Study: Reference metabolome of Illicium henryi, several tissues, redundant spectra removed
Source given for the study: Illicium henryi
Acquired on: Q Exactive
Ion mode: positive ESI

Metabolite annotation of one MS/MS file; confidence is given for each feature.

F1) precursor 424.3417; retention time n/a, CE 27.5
79.055	30	C6H7+
81.070	32	C6H9+
91.055	27	C7H7+
93.070	100	C7H9+
95.086	31	C7H11+
105.070	35	C8H9+
107.086	76	C8H11+
109.101	34	C8H13+
119.086	34	C9H11+
121.101	30	C9H13+
133.101	19	C10H13+
135.117	54	C10H15+
139.075	39	C8H11O2+
145.101	22	C11H13+
159.117	25	C12H15+
161.132	34	C12H17+
201.163	19	C15H21+
219.174	23	C15H23O+
Annotation: The ion is C25H46NO4+.

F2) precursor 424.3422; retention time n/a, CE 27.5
67.055	9	C5H7+
69.071	9	C5H9+
79.055	12	C6H7+
81.070	100	C6H9+
89.060	10
91.055	7	C7H7+
93.070	19	C7H9+
95.086	21	C7H11+
105.070	9	C8H9+
107.086	13	C8H11+
109.102	12	C8H13+
119.086	12	C9H11+
121.102	8	C9H13+
137.096	9	C9H13O+
137.132	9	C10H17+
203.179	8	C15H23+
219.174	14	C15H23O+
239.148	8
Annotation: Likely formula C25H42O4 ([M+NH4]+, ion C25H46NO4+).

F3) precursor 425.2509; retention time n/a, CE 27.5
56.965	1
81.070	1
92.088	2
93.070	1
203.053	39	C6H12NaO6+
425.250	100	C21H38NaO7+ (precursor)
Annotation: Likely formula C21H38O7 ([M+Na]+, ion C21H38NaO7+). Likely class: Prenol lipids.

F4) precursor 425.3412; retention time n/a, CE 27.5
69.070	20	C5H9+
81.071	25	C6H9+
89.060	24
91.055	20	C7H7+
93.070	27	C7H9+
95.086	22	C7H11+
105.070	81	C8H9+
107.086	26	C8H11+
109.101	18	C8H13+
119.086	100	C9H11+
121.065	26	C8H9O+
121.101	29	C9H13+
133.101	20	C10H13+
145.101	19	C11H13+
147.117	31	C11H15+
203.179	32	C15H23+
205.159	23	C14H21O+
223.169	53	C14H23O2+
Annotation: The ion is C29H45O2+.
Possible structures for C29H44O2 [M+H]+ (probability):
C=C(C)C1CCC2(C=O)CCC3(C)C(CCC4C5(C)CCC(=O)C(C)C5CCC43C)C12: 0.07
CC1CCC2(C=O)CCC3(C)C(=CCC4C5(C)CCC(=O)C(C)(C)C5CCC43C)C2C1: 0.07
none of these: 0.86

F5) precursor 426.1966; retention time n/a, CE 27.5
55.019	24	C3H3O+
57.034	33	C3H5O+
59.050	8	C3H7O+
61.029	15	C2H5O2+
69.034	40	C4H5O+
69.071	13	C5H9+
71.013	8	C3H3O2+
73.029	43	C3H5O2+
81.034	11	C5H5O+
85.029	100	C4H5O2+
87.045	8	C4H7O2+
97.029	47	C5H5O2+
99.044	8	C5H7O2+
115.039	17	C5H7O3+
127.039	20	C6H7O3+
133.049	19	C5H9O4+
145.049	28	C6H9O4+
163.060	7	C6H11O5+
Annotation: Likely formula C17H28O11 ([M+NH4]+, ion C17H32NO11+). Likely class: Fatty Acyls.

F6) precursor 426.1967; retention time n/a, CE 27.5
67.055	10	C5H7+
69.034	8	C4H5O+
83.013	16	C4H3O2+
85.029	7	C4H5O2+
95.049	100	C6H7O+
105.070	6	C8H9+
113.060	20	C6H9O2+
123.044	35	C7H7O2+
123.080	24	C8H11O+
141.054	44	C7H9O3+
151.075	26	C9H11O2+
155.070	20	C8H11O3+
179.070	82	C10H11O3+
183.101	9	C10H15O3+
197.081	58	C10H13O4+
211.096	24	C11H15O4+
229.107	64	C11H17O5+
247.117	15
Annotation: Likely formula C17H28O11 ([M+NH4]+, ion C17H32NO11+).

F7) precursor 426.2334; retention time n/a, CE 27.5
55.019	11	C3H3O+
57.034	24	C3H5O+
61.029	21	C2H5O2+
69.034	35	C4H5O+
73.029	77	C3H5O2+
81.034	9	C5H5O+
85.029	100	C4H5O2+
87.045	7	C4H7O2+
97.029	49	C5H5O2+
99.044	7	C5H7O2+
107.049	16	C7H7O+
109.028	9	C6H5O2+
115.039	14	C5H7O3+
127.039	25	C6H7O3+
133.049	19	C5H9O4+
145.049	34	C6H9O4+
163.060	14	C6H11O5+
259.081	6
Annotation: Likely formula C18H32O10 ([M+NH4]+, ion C18H36NO10+). Likely class: Fatty Acyls.
Possible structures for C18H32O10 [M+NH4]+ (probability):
CCCC=CCCOC1OC(COC2OCC(O)C(O)C2O)C(O)C(O)C1O (in silico): 0.10
C=CC(CCCC)OC1OC(COC2OCC(O)C(O)C2O)C(O)C(O)C1O (in silico): 0.03
none of these: 0.87

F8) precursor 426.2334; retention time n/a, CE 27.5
55.019	11	C3H3O+
57.034	24	C3H5O+
61.029	21	C2H5O2+
69.034	35	C4H5O+
73.029	77	C3H5O2+
81.034	9	C5H5O+
85.029	100	C4H5O2+
87.045	7	C4H7O2+
97.029	49	C5H5O2+
99.044	7	C5H7O2+
107.049	16	C7H7O+
109.028	9	C6H5O2+
115.039	14	C5H7O3+
127.039	25	C6H7O3+
133.049	19	C5H9O4+
145.049	34	C6H9O4+
163.060	14	C6H11O5+
259.081	6
Annotation: Likely formula C18H32O10 ([M+NH4]+, ion C18H36NO10+). Likely class: Fatty Acyls.
Possible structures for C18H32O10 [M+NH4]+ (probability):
CCCC=CCCOC1OC(COC2OCC(O)C(O)C2O)C(O)C(O)C1O (in silico): 0.10
C=CC(CCCC)OC1OC(COC2OCC(O)C(O)C2O)C(O)C(O)C1O (in silico): 0.03
none of these: 0.87

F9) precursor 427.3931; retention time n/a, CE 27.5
55.055	22	C4H7+
67.055	27	C5H7+
69.071	45	C5H9+
79.055	23	C6H7+
81.070	100	C6H9+
83.086	17	C6H11+
93.070	49	C7H9+
95.086	81	C7H11+
105.070	29	C8H9+
107.086	54	C8H11+
109.101	56	C8H13+
119.086	28	C9H11+
121.101	44	C9H13+
123.117	28	C9H15+
135.117	27	C10H15+
147.117	19	C11H15+
149.132	21	C11H17+
427.392	27	C30H51O+ (precursor)
Annotation: Likely formula C30H50O ([M+H]+, ion C30H51O+). Likely class: Prenol lipids.
Possible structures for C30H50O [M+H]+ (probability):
Friedelin, CC1C(=O)CCC2C1(C)CCC1C2(C)CCC2(C)C3CC(C)(C)CCC3(C)CCC12C: 0.48
Germanicol, CC1(C)C=C2C3CCC4C5(C)CCC(O)C(C)(C)C5CCC4(C)C3(C)CCC2(C)CC1: 0.08
CC1C(=O)CCC2C1(C)CCC1(C)C3(C)CCC4(C)CCC(C)(C)CC4C3CCC21C: 0.05
CC1CC(C)(C)CC2C1CCC1(C)C3CCC4(C)C(C)C(=O)CCC4C3(C)CCC21C: 0.03
none of these: 0.36

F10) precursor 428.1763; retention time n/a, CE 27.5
55.019	5	C3H3O+
57.034	12	C3H5O+
61.029	10	C2H5O2+
69.034	18	C4H5O+
71.050	29	C4H7O+
73.029	8	C3H5O2+
81.034	7	C5H5O+
85.029	94	C4H5O2+
97.029	26	C5H5O2+
99.044	20	C5H7O2+
109.029	8	C6H5O2+
115.039	5	C5H7O3+
117.055	100	C5H9O3+
127.039	19	C6H7O3+
145.049	27	C6H9O4+
160.075	10	C10H10NO+
163.060	10	C6H11O5+
279.107	17
Annotation: Likely formula C16H26O12 ([M+NH4]+, ion C16H30NO12+).

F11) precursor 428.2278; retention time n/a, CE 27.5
81.070	9	C6H9+
93.070	20	C7H9+
95.086	39	C7H11+
105.070	7	C8H9+
107.086	10	C8H11+
109.065	27	C7H9O+
119.086	8	C9H11+
121.065	14	C8H9O+
121.101	15	C9H13+
131.085	8	C10H11+
133.101	8	C10H13+
147.080	9	C10H11O+
157.101	7	C12H13+
161.096	22	C11H13O+
175.112	8	C12H15O+
203.143	9	C14H19O+
231.138	10	C15H19O2+
249.148	100	C15H21O3+
Annotation: The ion is C21H34NO8+. Likely class: Prenol lipids.

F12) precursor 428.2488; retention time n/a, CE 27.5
55.019	8	C3H3O+
57.034	19	C3H5O+
61.029	14	C2H5O2+
69.034	32	C4H5O+
71.050	7	C4H7O+
73.029	48	C3H5O2+
81.034	7	C5H5O+
85.029	100	C4H5O2+
93.070	12	C7H9+
97.029	41	C5H5O2+
109.029	11	C6H5O2+
115.039	12	C5H7O3+
127.039	20	C6H7O3+
133.049	14	C5H9O4+
145.050	31	C6H9O4+
163.060	13	C6H11O5+
187.112	7	C13H15O+
247.133	11
Annotation: Likely formula C18H34O10 ([M+NH4]+, ion C18H38NO10+). Likely class: Fatty Acyls.
Possible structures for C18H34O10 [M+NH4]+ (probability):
CCCCCCCOC1OC(COC2OCC(O)C(O)C2O)C(O)C(O)C1O (in silico): 0.20
none of these: 0.80

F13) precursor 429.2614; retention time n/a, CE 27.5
55.055	2	C4H7+
79.055	4	C6H7+
81.070	6	C6H9+
91.055	5	C7H7+
93.070	8	C7H9+
95.086	3	C7H11+
105.070	7	C8H9+
107.086	6	C8H11+
109.065	3	C7H9O+
119.086	5	C9H11+
133.101	6	C10H13+
135.116	4	C10H15+
145.101	2	C11H13+
209.115	2	C10H18NaO3+
277.141	17	C14H22NaO4+
277.177	4	C15H26NaO3+
411.248	5
429.259	100	C24H38NaO5+ (precursor)
Annotation: Likely formula C24H38O5 ([M+Na]+, ion C24H38NaO5+).

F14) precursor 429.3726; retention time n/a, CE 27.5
55.055	5	C4H7+
57.071	31	C4H9+
67.055	5	C5H7+
71.086	17	C5H11+
81.070	10	C6H9+
95.086	6	C7H11+
107.086	12	C8H11+
109.102	10	C8H13+
119.086	10	C9H11+
137.096	18	C9H13O+
149.096	25	C10H13O+
163.112	26	C11H15O+
165.091	100	C10H13O2+
175.112	6	C12H15O+
177.091	19	C11H13O2+
191.107	14	C12H15O2+
205.123	14	C13H17O2+
429.371	43	C29H49O2+ (precursor)
Annotation: The ion is C29H49O2+. Likely class: Prenol lipids.
Possible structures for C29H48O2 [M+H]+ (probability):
Cc1c(C)c2c(c(C)c1O)CCC(C)(C=CCC(C)CCCC(C)CCCC(C)C)O2: 0.26
none of these: 0.74

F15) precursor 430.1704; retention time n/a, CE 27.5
53.039	16	C4H5+
55.019	14	C3H3O+
69.034	41	C4H5O+
73.029	12	C3H5O2+
81.034	46	C5H5O+
85.029	100	C4H5O2+
87.008	50	C3H3O3+
97.029	40	C5H5O2+
99.044	21	C5H7O2+
105.018	22	C3H5O4+
105.070	9
109.029	39	C6H5O2+
127.039	55	C6H7O3+
137.060	16
145.049	22	C6H9O4+
159.029	27	C6H7O5+
165.091	10
231.050	10	C9H11O7+
Annotation: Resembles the [M+NH4]+ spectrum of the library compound (Cc1cc(OC2OC(COC(=O)CC(=O)O)C(O)C(O)C2O)c(C(C)C)cc1O, m/z 432.1864); the precursor differs by -H2. Likely C19H24O10, observed as [M+NH4]+. The scaffold is a hypothesis.

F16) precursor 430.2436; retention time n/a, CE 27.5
67.055	24	C5H7+
79.055	25	C6H7+
81.070	50	C6H9+
83.050	19	C5H7O+
91.055	42	C7H7+
93.070	58	C7H9+
95.050	30	C6H7O+
95.086	35	C7H11+
105.070	100	C8H9+
107.086	41	C8H11+
119.086	26	C9H11+
131.086	57	C10H11+
133.101	31	C10H13+
145.101	42	C11H13+
159.117	17	C12H15+
177.091	48	C11H13O2+
187.148	34	C14H19+
233.153	29	C15H21O2+
Annotation: Likely formula C21H32O8 ([M+NH4]+, ion C21H36NO8+).

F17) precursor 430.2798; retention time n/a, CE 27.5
55.019	8	C3H3O+
55.055	8	C4H7+
67.055	5	C5H7+
71.050	5	C4H7O+
79.055	6	C6H7+
81.070	10	C6H9+
83.050	5	C5H7O+
83.086	5	C6H11+
85.065	7	C5H9O+
91.055	32	C7H7+
93.070	100	C7H9+
95.049	15	C6H7O+
95.086	5	C7H11+
105.070	7	C8H9+
107.086	11	C8H11+
111.081	34	C7H11O+
135.116	9	C10H15+
159.102	6	C8H15O3+
Annotation: Likely formula C22H36O7 ([M+NH4]+, ion C22H40NO7+).

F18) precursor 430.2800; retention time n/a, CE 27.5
55.019	10	C3H3O+
55.055	9	C4H7+
67.055	7	C5H7+
69.034	4	C4H5O+
69.071	4	C5H9+
71.050	7	C4H7O+
79.055	10	C6H7+
81.070	15	C6H9+
83.086	4	C6H11+
85.065	6	C5H9O+
91.055	32	C7H7+
93.070	100	C7H9+
95.050	16	C6H7O+
95.086	4	C7H11+
105.070	7	C8H9+
107.086	11	C8H11+
111.081	32	C7H11O+
135.117	9	C10H15+
Annotation: Likely formula C22H36O7 ([M+NH4]+, ion C22H40NO7+).

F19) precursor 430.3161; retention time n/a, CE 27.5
79.055	20	C6H7+
81.070	27	C6H9+
83.050	35	C5H7O+
87.044	45	C4H7O2+
91.055	36	C7H7+
93.070	100	C7H9+
95.050	19	C6H7O+
95.086	22	C7H11+
97.065	19	C6H9O+
105.070	28	C8H9+
107.086	35	C8H11+
111.081	30	C7H11O+
119.085	19	C9H11+
135.117	19	C10H15+
141.091	21	C8H13O2+
145.101	20	C11H13+
159.101	63	C8H15O3+
203.179	20	C15H23+
Annotation: Likely formula C23H40O6 ([M+NH4]+, ion C23H44NO6+).

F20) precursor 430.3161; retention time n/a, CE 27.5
69.071	23	C5H9+
81.070	33	C6H9+
83.050	59	C5H7O+
87.045	69	C4H7O2+
91.055	31	C7H7+
93.070	70	C7H9+
95.086	31	C7H11+
97.065	28	C6H9O+
105.070	43	C8H9+
107.086	40	C8H11+
113.096	29	C7H13O+
119.086	23	C9H11+
135.117	26	C10H15+
141.091	34	C8H13O2+
143.107	28	C8H15O2+
145.101	29	C11H13+
159.101	100	C8H15O3+
203.179	36	C15H23+
Annotation: Likely formula C23H40O6 ([M+NH4]+, ion C23H44NO6+).
